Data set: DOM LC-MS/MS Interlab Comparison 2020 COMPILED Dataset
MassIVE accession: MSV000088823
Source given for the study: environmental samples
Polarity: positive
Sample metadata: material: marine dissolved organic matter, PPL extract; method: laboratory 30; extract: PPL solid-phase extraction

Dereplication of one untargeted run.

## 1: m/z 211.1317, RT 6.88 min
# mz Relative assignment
123.0797 126 C8H11O+ (C4H8O2 lost)
133.1004 596 C10H13+ (C2H6O3 lost)
137.0953 179 C9H13O+ (C3H6O2 lost)
147.1159 172 C11H15+ (CH2O2 + H2O lost)
151.0745 239 C9H11O2+ (C3H8O lost)
151.1109 680 C10H15O+ (C2H4O2 lost)
161.0951 190 C11H13O+ (CH6O2 lost)
166.1580 282
179.1056 999 C11H15O2+ (CH4O lost)
211.1316 144 C12H19O3+ (precursor)
Ion formula C12H19O3+; adduct and structure open.

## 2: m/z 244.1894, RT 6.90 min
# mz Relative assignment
81.0694 64 C6H9+
83.0850 66 C6H11+
95.0850 58 C7H11+
107.0849 49 C8H11+
163.1472 123 C12H19+ (CH7NO3 lost)
180.1737 225 C12H22N+ (CH2O2 + H2O lost)
181.1578 58 C12H21O+ (CH5NO2 lost)
198.1842 65 C12H24NO+ (CH2O2 lost)
208.1682 51 C13H22NO+ (2 H2O lost)
226.1787 999 C13H24NO2+ (H2O lost)
Ion C13H26NO3+, likely [M+H]+ of C13H25NO3; structure open.
Possible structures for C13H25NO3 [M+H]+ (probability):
- 13-amino-13-oxotridecanoic acid, NC(=O)CCCCCCCCCCCC(=O)O (in silico) 0.21
- not listed 0.79

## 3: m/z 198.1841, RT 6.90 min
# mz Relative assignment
69.0695 284 C5H9+
81.0694 260 C6H9+
83.0850 659 C6H11+
95.0849 216 C7H11+
97.1006 431 C7H13+
100.0752 211 C5H10NO+ (C7H14 lost)
107.0849 266 C8H11+ (C4H13NO lost)
163.1472 649 C12H19+ (H2O + NH3 lost)
181.1577 432 C12H21O+ (NH3 lost)
198.1842 999 C12H24NO+ (precursor)
Ion formula C12H24NO+; adduct and structure open.

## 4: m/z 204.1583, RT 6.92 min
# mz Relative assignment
57.0334 15
67.0539 78 C5H7+
109.1006 999 C8H13+ (C2H9NO3 lost)
110.1039 17
137.0953 179 C9H13O+ (CH9NO2 lost)
145.1002 25
155.1057 142 C9H15O2+ (CH7NO lost)
163.0745 22
173.1162 175 C9H17O3+ (CH5N lost)
187.1319 31
Ion formula C10H22NO3+; adduct and structure open.

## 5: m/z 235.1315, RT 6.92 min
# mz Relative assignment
149.0588 429 C9H9O2+ (C5H10O lost)
161.0589 149 C10H9O2+ (C4H10O lost)
161.0952 150 C11H13O+ (C3H6O2 lost)
175.0744 423 C11H11O2+ (C3H8O lost)
175.1106 373 C12H15O+ (C2H4O2 lost)
179.0692 179 C10H11O3+ (C4H8 lost)
189.1264 219 C13H17O+ (CH2O2 lost)
203.0691 340
217.1211 396 C14H17O2+ (H2O lost)
235.1309 999 C14H19O3+ (precursor)
Ion formula C14H19O3+; adduct and structure open.

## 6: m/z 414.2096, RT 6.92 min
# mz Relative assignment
181.1212 829 C11H17O2+
287.1265 625 C17H19O4+
301.1419 545 C18H21O4+
305.1366 500 C17H21O5+
319.1527 804 C18H23O5+ (C2H9NO3 lost)
337.1632 500 C18H25O6+ (C2H7NO2 lost)
347.1472 884 C19H23O6+ (CH9NO2 lost)
365.1577 999 C19H25O7+ (CH7NO lost)
379.1740 988
397.1872 640
Ion C20H32NO8+, likely [M+NH4]+ of C20H28O8; structure open.

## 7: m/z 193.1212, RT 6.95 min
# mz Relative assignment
91.0536 108 C7H7+
95.0485 999 C6H7O+ (C6H10O lost)
105.0693 194 C8H9+ (C4H8O2 lost)
111.0433 133 C6H7O2+ (C6H10 lost)
119.0848 190 C9H11+ (C3H6O2 lost)
133.1004 281 C10H13+ (C2H4O2 lost)
147.1159 355 C11H15+ (CH2O2 lost)
151.1108 197 C10H15O+ (C2H2O lost)
175.1106 177 C12H15O+ (H2O lost)
193.1211 572 C12H17O2+ (precursor)
Ion formula C12H17O2+; adduct and structure open.

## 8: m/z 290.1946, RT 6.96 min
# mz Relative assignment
111.0433 209 C6H7O2+
139.0746 193 C8H11O2+
159.1158 488 C12H15+
177.1263 974 C12H17O+
195.1368 319 C12H19O2+ (C2H9NO3 lost)
205.1210 264 C13H17O2+ (CH11NO3 lost)
209.1523 999 C13H21O2+ (CH7NO3 lost)
223.1314 449 C13H19O3+ (CH9NO2 lost)
241.1420 219 C13H21O4+ (CH7NO lost)
255.1576 498 C14H23O4+ (H2O + NH3 lost)
Ion C14H28NO5+, likely [M+NH4]+ of C14H24O5; structure open.

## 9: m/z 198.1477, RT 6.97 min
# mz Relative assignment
69.0695 463 C5H9+
93.0694 204 C7H9+
97.0643 233 C6H9O+
107.0849 270 C8H11+ (C3H9NO2 lost)
111.1162 148 C8H15+ (C3H5NO2 lost)
135.1161 787 C10H15+ (CH5NO2 lost)
152.1425 664 C10H18N+ (CH2O2 lost)
153.1265 404 C10H17O+ (CH3NO lost)
170.1530 213 C10H20NO+ (CO lost)
198.1477 999 C11H20NO2+ (precursor)
Ion formula C11H20NO2+; adduct and structure open.

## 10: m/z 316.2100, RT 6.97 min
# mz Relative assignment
95.0485 350 C6H7O+
189.1263 121 C13H17O+
207.1368 126 C13H19O2+
212.1998 189 C13H26NO+
213.2030 510
221.1522 336 C14H21O2+ (C2H9NO3 lost)
249.1471 999 C15H21O3+ (CH9NO2 lost)
263.1624 121 C16H23O3+ (2 H2O + NH3 lost)
267.1576 430 C15H23O4+ (CH7NO lost)
281.1732 169 C16H25O4+ (H2O + NH3 lost)
Ion C16H30NO5+, likely [M+NH4]+ of C16H26O5; structure open.

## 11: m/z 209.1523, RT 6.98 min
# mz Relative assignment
81.0694 317 C6H9+
93.0693 296 C7H9+
107.0848 259 C8H11+
121.1004 253 C9H13+ (C4H8O2 lost)
131.0847 251 C10H11+ (C3H10O2 lost)
133.1004 430 C10H13+ (C3H8O2 lost)
149.0952 310 C10H13O+ (C3H8O lost)
149.1316 999 C11H17+ (C2H4O2 lost)
191.1418 361 C13H19O+ (H2O lost)
209.1523 590 C13H21O2+ (precursor)
Ion formula C13H21O2+; adduct and structure open.

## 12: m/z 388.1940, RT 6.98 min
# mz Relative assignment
233.1156 562
261.1108 746 C15H17O4+
279.1213 662 C15H19O5+
293.1369 863 C16H21O5+ (C2H9NO3 lost)
303.1576 590
307.1159 557 C16H19O6+ (C2H11NO2 lost)
311.1472 524 C16H23O6+ (C2H7NO2 lost)
321.1314 844 C17H21O6+ (CH9NO2 lost)
339.1415 999 C17H23O7+ (CH7NO lost)
353.1566 711 C18H25O7+ (H2O + NH3 lost)
Ion C18H30NO8+, likely [M+NH4]+ of C18H26O8; structure open.

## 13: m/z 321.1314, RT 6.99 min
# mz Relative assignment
55.0543 38
201.0897 27
217.0482 999 C12H9O4+
229.0849 29
243.1364 34
261.1105 32
261.1469 30
289.1054 566 C16H17O5+ (CH4O lost)
303.1570 39
321.1308 241 C17H21O6+ (precursor)
Ion formula C17H21O6+; adduct and structure open.

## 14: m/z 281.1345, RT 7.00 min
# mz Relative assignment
95.0485 54 C6H7O+
111.0434 57 C6H7O2+
149.0953 49 C10H13O+
189.0899 63 C12H13O2+ (CH9NaO3 lost)
207.1366 115 C13H19O2+ (H3NaO3 lost)
221.1152 74 C13H17O3+ (H5NaO2 lost)
249.1106 64
249.1470 113
263.1626 59
281.1344 999 C13H22NaO5+ (precursor)
Ion formula C13H22NaO5+; adduct and structure open. This ion alone may not settle the call.

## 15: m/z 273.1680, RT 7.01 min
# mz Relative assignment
121.0640 310 C8H9O+
153.1264 653 C10H17O+
159.1157 219 C12H15+
177.1263 634 C12H17O+ (C2H8O4 lost)
183.1005 604 C10H15O3+ (C4H10O2 lost)
195.1368 809 C12H19O2+ (C2H6O3 lost)
205.1211 681 C13H17O2+ (CH8O3 lost)
213.1470 215 C12H21O3+ (C2H4O2 lost)
223.1313 618 C13H19O3+ (CH6O2 lost)
241.1419 999 C13H21O4+ (CH4O lost)
Ion C14H25O5+, likely [M+H]+ of C14H24O5; structure open.

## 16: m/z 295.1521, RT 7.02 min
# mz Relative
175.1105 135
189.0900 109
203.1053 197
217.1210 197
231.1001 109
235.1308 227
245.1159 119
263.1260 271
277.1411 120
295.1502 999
Unassigned.

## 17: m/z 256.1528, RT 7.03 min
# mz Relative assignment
59.0491 484 C3H7O+
105.0329 284 C7H5O+
117.0902 126 C6H13O2+
122.0674 161
163.0744 999 C10H11O2+ (C3H11NO2 lost)
164.1052 271 C10H14NO+ (C3H8O3 lost)
206.1250 149
224.1312 127
238.1501 174
239.1272 170 C13H19O4+ (NH3 lost)
Ion formula C13H22NO4+; adduct and structure open.

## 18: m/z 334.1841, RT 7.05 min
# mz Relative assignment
115.0382 364 C5H7O3+
125.0954 437 C8H13O+
153.0901 923 C9H13O2+
181.0849 605 C10H13O3+
185.1162 684 C10H17O3+
193.0849 860
221.0795 999 C12H13O4+
225.1105 679 C12H17O4+
253.1053 922 C13H17O5+ (C2H11NO2 lost)
285.1319 688 C14H21O6+ (CH7NO lost)
Ion C15H28NO7+, likely [M+NH4]+ of C15H24O7; structure open.

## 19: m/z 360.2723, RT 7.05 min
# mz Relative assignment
95.0849 291 C7H11+
123.0797 192 C8H11O+
140.1062 535 C8H14NO+
155.1056 203 C9H15O2+
158.1165 999 C8H16NO2+
172.1321 567 C9H18NO2+
190.1426 662 C9H20NO3+
324.2513 493 C19H34NO3+ (2 H2O lost)
342.2618 878 C19H36NO4+ (H2O lost)
360.2752 120 C19H38NO5+ (precursor)
Ion C19H38NO5+, likely [M+H]+ of C19H37NO5; structure open.

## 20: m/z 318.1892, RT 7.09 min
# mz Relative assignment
101.0591 550 C5H9O2+
155.1056 492 C9H15O2+
163.1107 492 C11H15O+
191.1055 909 C12H15O2+
209.1155 425 C12H17O3+
219.0999 409 C13H15O3+ (C2H13NO3 lost)
223.1314 485 C13H19O3+ (C2H9NO3 lost)
251.1259 999 C14H19O4+ (CH9NO2 lost)
251.1623 432
269.1367 852 C14H21O5+ (CH7NO lost)
Ion C15H28NO6+, likely [M+NH4]+ of C15H24O6; structure open.

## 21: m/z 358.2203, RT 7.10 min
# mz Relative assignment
231.1364 165 C15H19O2+
245.1523 156 C16H21O2+
273.1469 340 C17H21O3+ (CH11NO3 lost)
291.1570 999 C17H23O4+ (CH9NO2 lost)
305.1730 137 C18H25O4+ (2 H2O + NH3 lost)
309.1314 156
309.1678 355 C17H25O5+ (CH7NO lost)
323.1465 118
323.1835 146 C18H27O5+ (H2O + NH3 lost)
341.1575 143
Ion C18H32NO6+, likely [M+NH4]+ of C18H28O6; structure open.

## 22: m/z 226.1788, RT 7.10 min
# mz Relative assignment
81.0694 25 C6H9+
83.0850 28 C6H11+
95.0849 31 C7H11+
110.0958 30 C7H12N+
138.0903 27 C8H12NO+ (C5H12O lost)
152.0779 19
180.1736 130 C12H22N+ (CH2O2 lost)
198.1840 24 C12H24NO+ (CO lost)
208.1683 391 C13H22NO+ (H2O lost)
226.1786 999 C13H24NO2+ (precursor)
Ion formula C13H24NO2+; adduct and structure open.

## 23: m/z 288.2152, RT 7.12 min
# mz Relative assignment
95.0850 291 C7H11+
109.1005 817 C8H13+
149.1317 999 C11H17+
189.1627 613 C14H21+ (CH9NO4 lost)
207.1730 339 C14H23O+ (CH7NO3 lost)
217.1575 398 C15H21O+ (H9NO3 lost)
225.1835 357 C14H25O2+ (CH5NO2 lost)
235.1677 522 C15H23O2+ (2 H2O + NH3 lost)
253.1782 774 C15H25O3+ (H2O + NH3 lost)
271.1886 331 C15H27O4+ (NH3 lost)
Ion C15H30NO4+, likely [M+NH4]+ of C15H26O4; structure open.

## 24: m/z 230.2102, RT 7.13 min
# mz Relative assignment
69.0695 515 C5H9+
81.0694 320 C6H9+
83.0850 533 C6H11+
95.0849 454 C7H11+
97.1006 598 C7H13+
121.1004 417 C9H13+
135.1161 335 C10H15+ (C3H13NO2 lost)
177.1627 999 C13H21+ (2 H2O + NH3 lost)
195.1732 649 C13H23O+ (H2O + NH3 lost)
212.1996 330 C13H26NO+ (H2O lost)
Ion formula C13H28NO2+; adduct and structure open. Class: Fatty Acyls.

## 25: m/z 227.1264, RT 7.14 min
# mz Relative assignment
107.0849 233 C8H11+
121.1004 406 C9H13+
125.0953 394 C8H13O+
131.0848 536 C10H11+ (C2H8O4 lost)
139.1109 357
149.0953 468 C10H13O+ (C2H6O3 lost)
153.0901 795 C9H13O2+ (C3H6O2 lost)
167.1057 616 C10H15O2+ (C2H4O2 lost)
195.1005 999 C11H15O3+ (CH4O lost)
213.1108 254
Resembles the [M+H]+ spectrum of Methyl jasmonate (CCC=CCC1C(=O)CCC1CC(=O)OC, m/z 225.1485); the precursor differs by +O -CH2. 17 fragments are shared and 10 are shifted. Ion C12H19O4+, neutral C12H18O4. Treat the relationship as a lead only.

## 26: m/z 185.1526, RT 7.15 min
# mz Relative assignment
57.0334 999 C3H5O+
67.0539 528 C5H7+
71.0487 380 C4H7O+
85.0642 504 C5H9O+
95.0849 668 C7H11+ (C4H10O2 lost)
107.0848 342 C8H11+ (C3H10O2 lost)
109.1005 977 C8H13+ (C3H8O2 lost)
149.1315 362 C11H17+ (2 H2O lost)
167.1419 427 C11H19O+ (H2O lost)
185.1526 508 C11H21O2+ (precursor)
Ion C11H21O2+, likely [M+H]+ of C11H20O2; structure open.

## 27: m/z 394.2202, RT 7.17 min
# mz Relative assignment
90.0544 183
192.1007 149 C11H14NO2+
285.1466 157 C18H21O3+
299.1622 148 C19H23O3+ (C2H9NO3 lost)
327.1564 272 C20H23O4+ (CH9NO2 lost)
345.1677 999 C20H25O5+ (CH7NO lost)
359.1832 373 C21H27O5+ (H2O + NH3 lost)
362.1600 142
377.1556 207
377.1944 318 C21H29O6+ (NH3 lost)
Ion C21H32NO6+, likely [M+NH4]+ of C21H28O6; structure open.

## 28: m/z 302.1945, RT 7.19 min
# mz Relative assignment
85.0279 103 C4H5O2+
151.0745 98 C9H11O2+
189.1263 172 C13H17O+
193.0850 188
207.1368 459 C13H19O2+ (C2H9NO3 lost)
217.1211 297 C14H17O2+ (CH11NO3 lost)
225.1467 111 C13H21O3+ (C2H7NO2 lost)
235.1315 602 C14H19O3+ (CH9NO2 lost)
253.1060 124
253.1420 999 C14H21O4+ (CH7NO lost)
Ion C15H28NO5+, likely [M+NH4]+ of C15H24O5; structure open.

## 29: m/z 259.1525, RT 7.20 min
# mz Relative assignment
81.0694 526 C6H9+
109.1006 646 C8H13+
115.0383 382 C5H7O3+
131.0848 318 C10H11+
149.0953 501 C10H13O+
153.0901 624 C9H13O2+
167.1057 357 C10H15O2+ (C3H8O3 lost)
177.0900 319 C11H13O2+ (C2H10O3 lost)
195.1004 999 C11H15O3+ (C2H8O2 lost)
227.1260 579 C12H19O4+ (CH4O lost)
Ion C13H23O5+, likely [M+H]+ of C13H22O5; structure open.

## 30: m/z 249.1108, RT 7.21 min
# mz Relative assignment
95.0485 422 C6H7O+
99.0434 301 C5H7O2+
123.0433 349 C7H7O2+
135.0432 999 C8H7O2+
151.0744 246 C9H11O2+ (C5H6O2 lost)
189.0899 278 C12H13O2+ (C2H4O2 lost)
189.1262 326
203.1053 484 C13H15O2+ (CH2O2 lost)
231.1002 414 C14H15O3+ (H2O lost)
249.1105 936 C14H17O4+ (precursor)
Ion formula C14H17O4+; adduct and structure open.
